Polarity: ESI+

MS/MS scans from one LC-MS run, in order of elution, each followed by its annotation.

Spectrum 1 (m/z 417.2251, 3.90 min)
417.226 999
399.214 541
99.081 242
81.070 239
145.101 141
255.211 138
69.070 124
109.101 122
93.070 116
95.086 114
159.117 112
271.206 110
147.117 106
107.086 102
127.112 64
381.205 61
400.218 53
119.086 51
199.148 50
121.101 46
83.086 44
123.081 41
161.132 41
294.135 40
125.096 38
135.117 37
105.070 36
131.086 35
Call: Ion C22H34NaO6+, likely [M+Na]+ of C22H34O6; structure open.
Annotated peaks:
- m/z 69.070 C5H9+
- m/z 81.070 C6H9+
- m/z 83.086 C6H11+
- m/z 93.070 C7H9+
- m/z 95.086 C7H11+
- m/z 99.081 C6H11O+
- m/z 105.070 C8H9+
- m/z 107.086 C8H11+
- m/z 109.101 C8H13+
- m/z 119.086 C9H11+
- m/z 121.101 C9H13+
- m/z 123.081 C8H11O+
- m/z 125.096 C8H13O+
- m/z 127.112 C8H15O+
- m/z 131.086 C10H11+
- m/z 135.117 C10H15+
- m/z 145.101 C11H13+
- m/z 147.117 C11H15+
- m/z 159.117 C12H15+
- m/z 161.132 C12H17+
- m/z 199.148 C15H19+
- m/z 255.211 C19H27+
- m/z 271.206 C19H27O+
- m/z 399.214 C22H32NaO5+ (loss of H2O)
- m/z 417.226 C22H34NaO6+ (precursor)

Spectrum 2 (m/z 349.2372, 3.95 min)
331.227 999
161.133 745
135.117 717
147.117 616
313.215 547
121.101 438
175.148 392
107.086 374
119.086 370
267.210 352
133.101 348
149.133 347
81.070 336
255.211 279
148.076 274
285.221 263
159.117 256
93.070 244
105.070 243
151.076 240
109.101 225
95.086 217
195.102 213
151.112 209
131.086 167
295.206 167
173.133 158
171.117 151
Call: Composition C21H33O4+; not identified further.
Annotated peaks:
- m/z 81.070 C6H9+
- m/z 93.070 C7H9+
- m/z 95.086 C7H11+
- m/z 105.070 C8H9+
- m/z 107.086 C8H11+
- m/z 109.101 C8H13+
- m/z 119.086 C9H11+
- m/z 121.101 C9H13+
- m/z 131.086 C10H11+
- m/z 133.101 C10H13+
- m/z 135.117 C10H15+
- m/z 147.117 C11H15+
- m/z 149.133 C11H17+
- m/z 151.076 C9H11O2+
- m/z 151.112 C10H15O+
- m/z 159.117 C12H15+
- m/z 161.133 C12H17+
- m/z 171.117 C13H15+
- m/z 173.133 C13H17+
- m/z 175.148 C13H19+
- m/z 195.102 C11H15O3+
- m/z 255.211 C19H27+ (loss of C2H6O4)
- m/z 267.210 C20H27+ (loss of CH6O4)
- m/z 285.221 C20H29O+ (loss of CH2O2 + H2O)
- m/z 295.206 C21H27O+ (loss of 3 H2O)
- m/z 313.215 C21H29O2+ (loss of 2 H2O)
- m/z 331.227 C21H31O3+ (loss of H2O)

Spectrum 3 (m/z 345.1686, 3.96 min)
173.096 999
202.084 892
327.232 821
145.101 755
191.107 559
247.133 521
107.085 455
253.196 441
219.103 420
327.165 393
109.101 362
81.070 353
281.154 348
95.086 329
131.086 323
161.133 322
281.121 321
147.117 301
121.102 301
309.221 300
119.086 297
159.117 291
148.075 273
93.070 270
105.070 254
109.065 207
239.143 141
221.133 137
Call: Composition C20H25O5+; not identified further.
Annotated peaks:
- m/z 81.070 C6H9+
- m/z 93.070 C7H9+
- m/z 95.086 C7H11+
- m/z 105.070 C8H9+
- m/z 107.085 C8H11+
- m/z 109.065 C7H9O+
- m/z 109.101 C8H13+
- m/z 119.086 C9H11+
- m/z 121.102 C9H13+
- m/z 131.086 C10H11+
- m/z 145.101 C11H13+
- m/z 147.117 C11H15+
- m/z 159.117 C12H15+
- m/z 161.133 C12H17+
- m/z 173.096 C12H13O+
- m/z 191.107 C12H15O2+
- m/z 221.133 C17H17+
- m/z 239.143 C17H19O+
- m/z 247.133 C15H19O3+ (loss of C5H6O2)
- m/z 281.154 C19H21O2+ (loss of CH2O2 + H2O)

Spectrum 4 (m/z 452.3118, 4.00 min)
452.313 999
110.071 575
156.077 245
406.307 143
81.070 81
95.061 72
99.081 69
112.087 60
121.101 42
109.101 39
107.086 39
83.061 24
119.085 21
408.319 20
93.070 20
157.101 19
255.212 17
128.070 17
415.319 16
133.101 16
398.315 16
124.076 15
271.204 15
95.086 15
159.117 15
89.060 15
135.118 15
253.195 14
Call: Level 3: related to the [M+H-H2O]+ ion of His-CA, CC(CCC(=O)NC(Cc1c[nH]cn1)C(=O)O)C1CCC2C3C(O)CC4CC(O)CCC4(C)C3CC(O)C12C, with -C6H4 (-76.0313 Da). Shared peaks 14, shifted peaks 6. Ion formula C24H42N3O5+. The formula is firmer than the structure.
Annotated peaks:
- m/z 81.070 C6H9+
- m/z 83.061 C4H7N2+
- m/z 93.070 C7H9+
- m/z 95.061 C5H7N2+
- m/z 95.086 C7H11+
- m/z 107.086 C8H11+
- m/z 109.101 C8H13+
- m/z 110.071 C5H8N3+
- m/z 112.087 C5H10N3+
- m/z 119.085 C9H11+
- m/z 121.101 C9H13+
- m/z 133.101 C10H13+
- m/z 135.118 C10H15+
- m/z 156.077 C6H10N3O2+
- m/z 157.101 C12H13+
- m/z 159.117 C12H15+
- m/z 452.313 C24H42N3O5+ (precursor)

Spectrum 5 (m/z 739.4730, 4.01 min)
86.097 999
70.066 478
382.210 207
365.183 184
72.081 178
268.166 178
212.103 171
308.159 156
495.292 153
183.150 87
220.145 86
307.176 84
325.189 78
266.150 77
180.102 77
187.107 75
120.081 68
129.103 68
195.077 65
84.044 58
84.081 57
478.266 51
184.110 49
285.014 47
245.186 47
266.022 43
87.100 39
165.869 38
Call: Ion C35H63N8O9+, likely [M+H]+ of C35H62N8O9; structure open. Class: Carboxylic acids and derivatives.
Annotated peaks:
- m/z 70.066 C4H8N+
- m/z 72.081 C4H10N+
- m/z 84.044 C4H6NO+
- m/z 84.081 C5H10N+
- m/z 86.097 C5H12N+
- m/z 120.081 C8H10N+
- m/z 129.103 C6H13N2O+
- m/z 180.102 C10H14NO2+
- m/z 183.150 C10H19N2O+
- m/z 187.107 C8H15N2O3+
- m/z 195.077 C9H11N2O3+
- m/z 212.103 C9H14N3O3+
- m/z 220.145 C12H18N3O+
- m/z 245.186 C12H25N2O3+
- m/z 266.150 C13H20N3O3+
- m/z 268.166 C13H22N3O3+
- m/z 478.266 C23H36N5O6+
- m/z 495.292 C23H39N6O6+

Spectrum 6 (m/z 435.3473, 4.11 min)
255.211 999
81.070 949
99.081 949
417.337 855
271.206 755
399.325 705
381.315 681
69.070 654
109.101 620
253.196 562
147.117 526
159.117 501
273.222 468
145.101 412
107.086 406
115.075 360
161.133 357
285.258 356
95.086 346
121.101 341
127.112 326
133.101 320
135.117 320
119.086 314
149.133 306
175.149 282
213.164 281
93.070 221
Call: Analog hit: 24-oxocholesterol (LMST01010133) | CC(C)C(=O)CCC(C)C1CCC2C3CC=C4CC(O)CCC4(C)C3CCC12C | [M+H]+ | delta +34.0055 | +H2O2. 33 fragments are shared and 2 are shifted. Ion C27H47O4+, neutral C27H46O4. Treat the relationship as a lead only.
Annotated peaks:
- m/z 69.070 C5H9+
- m/z 81.070 C6H9+
- m/z 93.070 C7H9+
- m/z 95.086 C7H11+
- m/z 107.086 C8H11+
- m/z 109.101 C8H13+
- m/z 115.075 C6H11O2+
- m/z 119.086 C9H11+
- m/z 121.101 C9H13+
- m/z 127.112 C8H15O+
- m/z 133.101 C10H13+
- m/z 135.117 C10H15+
- m/z 145.101 C11H13+
- m/z 147.117 C11H15+
- m/z 149.133 C11H17+
- m/z 159.117 C12H15+
- m/z 161.133 C12H17+
- m/z 175.149 C13H19+
- m/z 213.164 C16H21+
- m/z 273.222 C19H29O+
- m/z 399.325 C27H43O2+ (loss of 2 H2O)
- m/z 417.337 C27H45O3+ (loss of H2O)

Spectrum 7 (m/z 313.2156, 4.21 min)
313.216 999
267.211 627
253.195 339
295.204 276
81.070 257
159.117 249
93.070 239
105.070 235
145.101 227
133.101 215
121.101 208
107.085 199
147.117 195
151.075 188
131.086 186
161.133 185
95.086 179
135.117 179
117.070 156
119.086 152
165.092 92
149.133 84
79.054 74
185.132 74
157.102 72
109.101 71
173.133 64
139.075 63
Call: Composition C21H29O2+; not identified further.
Annotated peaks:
- m/z 79.054 C6H7+
- m/z 81.070 C6H9+
- m/z 93.070 C7H9+
- m/z 95.086 C7H11+
- m/z 105.070 C8H9+
- m/z 107.085 C8H11+
- m/z 109.101 C8H13+
- m/z 117.070 C9H9+
- m/z 119.086 C9H11+
- m/z 121.101 C9H13+
- m/z 131.086 C10H11+
- m/z 133.101 C10H13+
- m/z 135.117 C10H15+
- m/z 139.075 C8H11O2+
- m/z 145.101 C11H13+
- m/z 147.117 C11H15+
- m/z 149.133 C11H17+
- m/z 151.075 C9H11O2+
- m/z 157.102 C12H13+
- m/z 159.117 C12H15+
- m/z 161.133 C12H17+
- m/z 165.092 C10H13O2+
- m/z 173.133 C13H17+
- m/z 185.132 C14H17+
- m/z 253.195 C19H25+ (loss of C2H4O2)
- m/z 267.211 C20H27+ (loss of CH2O2)
- m/z 313.216 C21H29O2+ (precursor)

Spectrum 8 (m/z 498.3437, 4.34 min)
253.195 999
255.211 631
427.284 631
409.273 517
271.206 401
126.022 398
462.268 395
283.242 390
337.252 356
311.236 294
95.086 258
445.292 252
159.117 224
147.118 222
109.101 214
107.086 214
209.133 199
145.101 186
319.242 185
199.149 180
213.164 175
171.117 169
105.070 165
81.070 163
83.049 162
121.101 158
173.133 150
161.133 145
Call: Ion C27H48NO7+, likely [M+NH4]+ of C27H44O7; structure open. Class: Steroids and steroid derivatives.
Annotated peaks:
- m/z 81.070 C6H9+
- m/z 83.049 C5H7O+
- m/z 95.086 C7H11+
- m/z 105.070 C8H9+
- m/z 107.086 C8H11+
- m/z 109.101 C8H13+
- m/z 121.101 C9H13+
- m/z 145.101 C11H13+
- m/z 147.118 C11H15+
- m/z 159.117 C12H15+
- m/z 161.133 C12H17+
- m/z 171.117 C13H15+
- m/z 173.133 C13H17+
- m/z 199.149 C15H19+
- m/z 209.133 C16H17+
- m/z 213.164 C16H21+
- m/z 253.195 C19H25+
- m/z 255.211 C19H27+
- m/z 271.206 C19H27O+
- m/z 319.242 C24H31+
- m/z 337.252 C24H33O+
- m/z 409.273 C27H37O3+ (loss of H11NO4)
- m/z 427.284 C27H39O4+ (loss of H9NO3)

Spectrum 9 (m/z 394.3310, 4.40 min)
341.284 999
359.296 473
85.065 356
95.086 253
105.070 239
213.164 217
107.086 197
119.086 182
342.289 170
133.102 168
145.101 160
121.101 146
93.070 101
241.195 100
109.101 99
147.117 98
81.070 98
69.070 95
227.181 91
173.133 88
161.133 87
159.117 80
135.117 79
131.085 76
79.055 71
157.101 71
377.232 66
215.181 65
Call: Level 3: related to the [M+NH4]+ ion of ChenoDeoxyCholic acid, CC(CCC(=O)O)C1CCC2C3C(O)CC4CC(O)CCC4(C)C3CCC12C, with -O (-15.9949 Da). 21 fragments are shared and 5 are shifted. Likely C24H40O3, observed as [M+NH4]+. The formula is firmer than the structure.
Annotated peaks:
- m/z 69.070 C5H9+
- m/z 79.055 C6H7+
- m/z 81.070 C6H9+
- m/z 85.065 C5H9O+
- m/z 93.070 C7H9+
- m/z 95.086 C7H11+
- m/z 105.070 C8H9+
- m/z 107.086 C8H11+
- m/z 109.101 C8H13+
- m/z 119.086 C9H11+
- m/z 121.101 C9H13+
- m/z 131.085 C10H11+
- m/z 133.102 C10H13+
- m/z 135.117 C10H15+
- m/z 145.101 C11H13+
- m/z 147.117 C11H15+
- m/z 159.117 C12H15+
- m/z 161.133 C12H17+
- m/z 215.181 C16H23+
- m/z 341.284 C24H37O+ (loss of 2 H2O + NH3)
- m/z 359.296 C24H39O2+ (loss of H2O + NH3)

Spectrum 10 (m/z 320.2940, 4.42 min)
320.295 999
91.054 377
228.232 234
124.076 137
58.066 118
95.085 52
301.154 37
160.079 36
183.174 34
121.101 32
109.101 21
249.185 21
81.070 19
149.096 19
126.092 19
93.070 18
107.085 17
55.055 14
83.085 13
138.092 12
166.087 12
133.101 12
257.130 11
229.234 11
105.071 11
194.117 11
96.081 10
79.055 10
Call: Ion C21H38NO+, likely [M]+ of C21H38NO; structure open. Class: Benzene and substituted derivatives.
Annotated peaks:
- m/z 58.066 C3H8N+
- m/z 81.070 C6H9+
- m/z 91.054 C7H7+
- m/z 93.070 C7H9+
- m/z 95.085 C7H11+
- m/z 107.085 C8H11+
- m/z 109.101 C8H13+
- m/z 121.101 C9H13+
- m/z 124.076 C7H10NO+
- m/z 126.092 C7H12NO+
- m/z 149.096 C10H13O+
- m/z 183.174 C12H23O+
- m/z 228.232 C14H30NO+ (loss of C7H8)
- m/z 320.295 C21H38NO+ (precursor)
Candidates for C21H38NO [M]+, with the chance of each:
- benzyl-(12-hydroxydodecyl)-dimethylazanium, C[N+](C)(CCCCCCCCCCCCO)Cc1ccccc1, p=49%
- benzyl-(11-hydroxydodecyl)-dimethylazanium, CC(O)CCCCCCCCCC[N+](C)(C)Cc1ccccc1, p=8%
- benzyl-(2-hydroxydodecyl)-dimethylazanium, CCCCCCCCCCC(O)C[N+](C)(C)Cc1ccccc1, p=5%
- other, p=38%

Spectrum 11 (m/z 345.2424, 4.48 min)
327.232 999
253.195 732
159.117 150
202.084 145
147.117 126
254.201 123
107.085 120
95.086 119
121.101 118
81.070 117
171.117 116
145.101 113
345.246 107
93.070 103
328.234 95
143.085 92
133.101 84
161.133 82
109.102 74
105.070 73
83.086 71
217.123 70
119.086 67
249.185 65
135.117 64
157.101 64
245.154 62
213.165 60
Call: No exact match. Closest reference: androstanedione, CC12CCC3C(CCC4CC(=O)CCC43C)C1CCC2=O ([M+H]+ 289.2162), shifted by +56.0262 (+C3H4O). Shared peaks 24, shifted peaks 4. Ion C22H33O3+, neutral C22H32O3. The formula is firmer than the structure.
Annotated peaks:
- m/z 81.070 C6H9+
- m/z 93.070 C7H9+
- m/z 95.086 C7H11+
- m/z 105.070 C8H9+
- m/z 107.085 C8H11+
- m/z 109.102 C8H13+
- m/z 119.086 C9H11+
- m/z 121.101 C9H13+
- m/z 133.101 C10H13+
- m/z 135.117 C10H15+
- m/z 145.101 C11H13+
- m/z 147.117 C11H15+
- m/z 157.101 C12H13+
- m/z 159.117 C12H15+
- m/z 161.133 C12H17+
- m/z 171.117 C13H15+
- m/z 213.165 C16H21+
- m/z 217.123 C14H17O2+
- m/z 245.154 C16H21O2+
- m/z 253.195 C19H25+ (loss of C3H8O3)
- m/z 327.232 C22H31O2+ (loss of H2O)
- m/z 345.246 C22H33O3+ (precursor)

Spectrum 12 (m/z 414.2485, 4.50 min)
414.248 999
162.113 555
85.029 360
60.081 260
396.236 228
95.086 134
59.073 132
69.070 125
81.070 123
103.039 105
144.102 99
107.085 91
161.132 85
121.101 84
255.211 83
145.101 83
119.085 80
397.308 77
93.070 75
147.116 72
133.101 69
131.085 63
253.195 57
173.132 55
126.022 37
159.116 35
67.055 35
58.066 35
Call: Ion C21H36NO7+, likely [M+H]+ of C21H35NO7; structure open.
Annotated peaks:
- m/z 58.066 C3H8N+
- m/z 60.081 C3H10N+
- m/z 67.055 C5H7+
- m/z 69.070 C5H9+
- m/z 81.070 C6H9+
- m/z 85.029 C4H5O2+
- m/z 93.070 C7H9+
- m/z 95.086 C7H11+
- m/z 103.039 C4H7O3+
- m/z 107.085 C8H11+
- m/z 119.085 C9H11+
- m/z 121.101 C9H13+
- m/z 131.085 C10H11+
- m/z 133.101 C10H13+
- m/z 144.102 C7H14NO2+
- m/z 145.101 C11H13+
- m/z 147.116 C11H15+
- m/z 159.116 C12H15+
- m/z 161.132 C12H17+
- m/z 162.113 C7H16NO3+
- m/z 173.132 C13H17+
- m/z 253.195 C19H25+
- m/z 255.211 C19H27+
- m/z 414.248 C21H36NO7+ (precursor)

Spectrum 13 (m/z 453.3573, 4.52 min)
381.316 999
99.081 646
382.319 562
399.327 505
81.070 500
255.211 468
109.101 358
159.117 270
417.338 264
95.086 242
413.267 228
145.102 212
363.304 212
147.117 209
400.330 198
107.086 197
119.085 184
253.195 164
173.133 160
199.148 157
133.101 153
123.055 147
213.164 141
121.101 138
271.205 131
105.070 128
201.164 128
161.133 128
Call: Ion C27H49O5+, likely [M+H]+ of C27H48O5; structure open. Class: Steroids and steroid derivatives.
Annotated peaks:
- m/z 81.070 C6H9+
- m/z 95.086 C7H11+
- m/z 99.081 C6H11O+
- m/z 105.070 C8H9+
- m/z 107.086 C8H11+
- m/z 109.101 C8H13+
- m/z 119.085 C9H11+
- m/z 121.101 C9H13+
- m/z 133.101 C10H13+
- m/z 145.102 C11H13+
- m/z 147.117 C11H15+
- m/z 159.117 C12H15+
- m/z 161.133 C12H17+
- m/z 173.133 C13H17+
- m/z 199.148 C15H19+
- m/z 201.164 C15H21+
- m/z 213.164 C16H21+
- m/z 363.304 C27H39+ (loss of H10O5)
- m/z 381.316 C27H41O+ (loss of H8O4)
- m/z 399.327 C27H43O2+ (loss of 3 H2O)
- m/z 417.338 C27H45O3+ (loss of 2 H2O)

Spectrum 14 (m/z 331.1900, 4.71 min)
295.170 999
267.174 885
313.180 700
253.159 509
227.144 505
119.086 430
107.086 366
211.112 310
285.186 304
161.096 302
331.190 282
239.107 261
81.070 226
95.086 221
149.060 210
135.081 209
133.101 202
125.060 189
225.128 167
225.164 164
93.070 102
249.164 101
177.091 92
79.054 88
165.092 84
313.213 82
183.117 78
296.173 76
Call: Level 3: related to the [M+H-H2O]+ ion of 5,9-dimethyltetracyclo[11.2.1.0,.0,]hexadecane-5,14-dicarboxylic acid, CC1(C(=O)O)CCCC2(C)C3CCC4CC3(CCC12)CC4C(=O)O, with +O -H2 (+13.9793 Da). (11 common, 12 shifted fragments) Ion formula C20H27O4+. The scaffold is a hypothesis.
Annotated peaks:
- m/z 95.086 C7H11+
- m/z 107.086 C8H11+
- m/z 119.086 C9H11+
- m/z 133.101 C10H13+
- m/z 135.081 C9H11O+
- m/z 161.096 C11H13O+
- m/z 183.117 C14H15+
- m/z 211.112 C15H15O+
- m/z 225.128 C16H17O+
- m/z 253.159 C18H21O+ (loss of C2H6O3)
- m/z 267.174 C19H23O+ (loss of CH2O2 + H2O)
- m/z 285.186 C19H25O2+ (loss of CH2O2)
- m/z 295.170 C20H23O2+ (loss of 2 H2O)
- m/z 313.180 C20H25O3+ (loss of H2O)
- m/z 331.190 C20H27O4+ (precursor)

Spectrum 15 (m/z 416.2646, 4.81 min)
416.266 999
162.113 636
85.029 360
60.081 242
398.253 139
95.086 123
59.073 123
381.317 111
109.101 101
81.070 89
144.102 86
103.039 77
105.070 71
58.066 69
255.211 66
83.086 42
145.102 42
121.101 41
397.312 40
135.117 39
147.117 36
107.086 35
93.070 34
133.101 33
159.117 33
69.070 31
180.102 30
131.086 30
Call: Ion C21H38NO7+, likely [M+H]+ of C21H37NO7; structure open. Class: Fatty Acyls.
Annotated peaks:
- m/z 58.066 C3H8N+
- m/z 60.081 C3H10N+
- m/z 69.070 C5H9+
- m/z 81.070 C6H9+
- m/z 83.086 C6H11+
- m/z 85.029 C4H5O2+
- m/z 93.070 C7H9+
- m/z 95.086 C7H11+
- m/z 103.039 C4H7O3+
- m/z 105.070 C8H9+
- m/z 107.086 C8H11+
- m/z 109.101 C8H13+
- m/z 121.101 C9H13+
- m/z 131.086 C10H11+
- m/z 133.101 C10H13+
- m/z 135.117 C10H15+
- m/z 144.102 C7H14NO2+
- m/z 145.102 C11H13+
- m/z 147.117 C11H15+
- m/z 159.117 C12H15+
- m/z 162.113 C7H16NO3+
- m/z 180.102 C10H14NO2+
- m/z 255.211 C19H27+
- m/z 398.253 C21H36NO6+ (loss of H2O)
- m/z 416.266 C21H38NO7+ (precursor)

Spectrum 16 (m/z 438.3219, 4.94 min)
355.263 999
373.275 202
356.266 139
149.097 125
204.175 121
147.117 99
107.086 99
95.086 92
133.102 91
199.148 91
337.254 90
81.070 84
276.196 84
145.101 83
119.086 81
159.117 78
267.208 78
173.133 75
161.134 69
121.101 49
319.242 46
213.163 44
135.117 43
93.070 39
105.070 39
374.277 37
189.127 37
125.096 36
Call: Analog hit: Muricholic acid | CC(CCC(=O)O)C1CCC2C3C(O)C(O)C4CC(O)CCC4(C)C3CCC12C | [M+H]+ | delta +29.0265 | +CH3N. 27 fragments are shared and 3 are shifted. Formula C25H43NO5, [M+H]+. The scaffold is a hypothesis.
Annotated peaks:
- m/z 81.070 C6H9+
- m/z 93.070 C7H9+
- m/z 95.086 C7H11+
- m/z 105.070 C8H9+
- m/z 107.086 C8H11+
- m/z 119.086 C9H11+
- m/z 121.101 C9H13+
- m/z 133.102 C10H13+
- m/z 135.117 C10H15+
- m/z 145.101 C11H13+
- m/z 147.117 C11H15+
- m/z 159.117 C12H15+
- m/z 161.134 C12H17+
- m/z 173.133 C13H17+
- m/z 199.148 C15H19+
- m/z 204.175 C14H22N+
- m/z 213.163 C16H21+
- m/z 276.196 C17H26NO2+
- m/z 319.242 C24H31+
- m/z 337.254 C24H33O+
- m/z 355.263 C24H35O2+ (loss of CH9NO3)
- m/z 373.275 C24H37O3+ (loss of CH7NO2)

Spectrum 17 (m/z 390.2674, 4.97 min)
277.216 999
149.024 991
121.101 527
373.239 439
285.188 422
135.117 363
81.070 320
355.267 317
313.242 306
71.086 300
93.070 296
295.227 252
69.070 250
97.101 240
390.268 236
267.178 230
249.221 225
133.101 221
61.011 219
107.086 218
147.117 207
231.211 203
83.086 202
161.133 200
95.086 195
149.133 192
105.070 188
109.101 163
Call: Level 4: C20H40NO4S+.
Annotated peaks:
- m/z 61.011 C2H5S+
- m/z 69.070 C5H9+
- m/z 71.086 C5H11+
- m/z 81.070 C6H9+
- m/z 83.086 C6H11+
- m/z 93.070 C7H9+
- m/z 95.086 C7H11+
- m/z 97.101 C7H13+
- m/z 105.070 C8H9+
- m/z 107.086 C8H11+
- m/z 109.101 C8H13+
- m/z 121.101 C9H13+
- m/z 133.101 C10H13+
- m/z 135.117 C10H15+
- m/z 147.117 C11H15+
- m/z 149.133 C11H17+
- m/z 161.133 C12H17+
- m/z 231.211 C17H27+
- m/z 249.221 C17H29O+
- m/z 277.216 C18H29O2+
- m/z 285.188 C16H29O2S+
- m/z 295.227 C18H31O3+ (loss of C2H9NOS)
- m/z 373.239 C20H37O4S+ (loss of NH3)
- m/z 390.268 C20H40NO4S+ (precursor)

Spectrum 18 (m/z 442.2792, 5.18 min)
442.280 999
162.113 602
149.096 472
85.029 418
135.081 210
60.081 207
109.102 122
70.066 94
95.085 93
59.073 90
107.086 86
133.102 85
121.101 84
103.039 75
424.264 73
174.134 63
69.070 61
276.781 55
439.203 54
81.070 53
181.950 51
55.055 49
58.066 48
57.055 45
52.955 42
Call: Ion C23H40NO7+, likely [M+H]+ of C23H39NO7; structure open.
Annotated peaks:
- m/z 55.055 C4H7+
- m/z 58.066 C3H8N+
- m/z 60.081 C3H10N+
- m/z 69.070 C5H9+
- m/z 70.066 C4H8N+
- m/z 81.070 C6H9+
- m/z 85.029 C4H5O2+
- m/z 95.085 C7H11+
- m/z 103.039 C4H7O3+
- m/z 107.086 C8H11+
- m/z 109.102 C8H13+
- m/z 121.101 C9H13+
- m/z 133.102 C10H13+
- m/z 135.081 C9H11O+
- m/z 149.096 C10H13O+
- m/z 162.113 C7H16NO3+
- m/z 442.280 C23H40NO7+ (precursor)

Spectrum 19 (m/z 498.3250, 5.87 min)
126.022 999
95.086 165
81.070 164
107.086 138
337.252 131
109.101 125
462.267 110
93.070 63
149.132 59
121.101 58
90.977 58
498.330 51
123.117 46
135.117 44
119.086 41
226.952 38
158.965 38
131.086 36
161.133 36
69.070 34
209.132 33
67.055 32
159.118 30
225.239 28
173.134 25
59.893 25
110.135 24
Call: Ion C27H48NO5S+, likely [M+H]+ of C27H47NO5S; structure open. Class: Steroids and steroid derivatives.
Annotated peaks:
- m/z 81.070 C6H9+
- m/z 93.070 C7H9+
- m/z 95.086 C7H11+
- m/z 107.086 C8H11+
- m/z 109.101 C8H13+
- m/z 119.086 C9H11+
- m/z 121.101 C9H13+
- m/z 123.117 C9H15+
- m/z 126.022 C2H8NO3S+
- m/z 135.117 C10H15+
- m/z 149.132 C11H17+
- m/z 337.252 C24H33O+
- m/z 498.330 C27H48NO5S+ (precursor)

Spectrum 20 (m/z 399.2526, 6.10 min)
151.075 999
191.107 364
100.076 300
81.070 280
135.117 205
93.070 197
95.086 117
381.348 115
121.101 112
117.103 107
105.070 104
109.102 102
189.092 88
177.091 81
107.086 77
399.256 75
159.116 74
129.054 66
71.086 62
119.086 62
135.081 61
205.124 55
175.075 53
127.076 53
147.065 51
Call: Composition C25H35O4+; not identified further. Class: Prenol lipids.
Annotated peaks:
- m/z 71.086 C5H11+
- m/z 81.070 C6H9+
- m/z 93.070 C7H9+
- m/z 95.086 C7H11+
- m/z 105.070 C8H9+
- m/z 107.086 C8H11+
- m/z 109.102 C8H13+
- m/z 119.086 C9H11+
- m/z 121.101 C9H13+
- m/z 127.076 C7H11O2+
- m/z 129.054 C6H9O3+
- m/z 135.081 C9H11O+
- m/z 135.117 C10H15+
- m/z 147.065 C6H11O4+
- m/z 151.075 C9H11O2+
- m/z 175.075 C11H11O2+
- m/z 177.091 C11H13O2+
- m/z 189.092 C12H13O2+
- m/z 191.107 C12H15O2+
- m/z 399.256 C25H35O4+ (precursor)
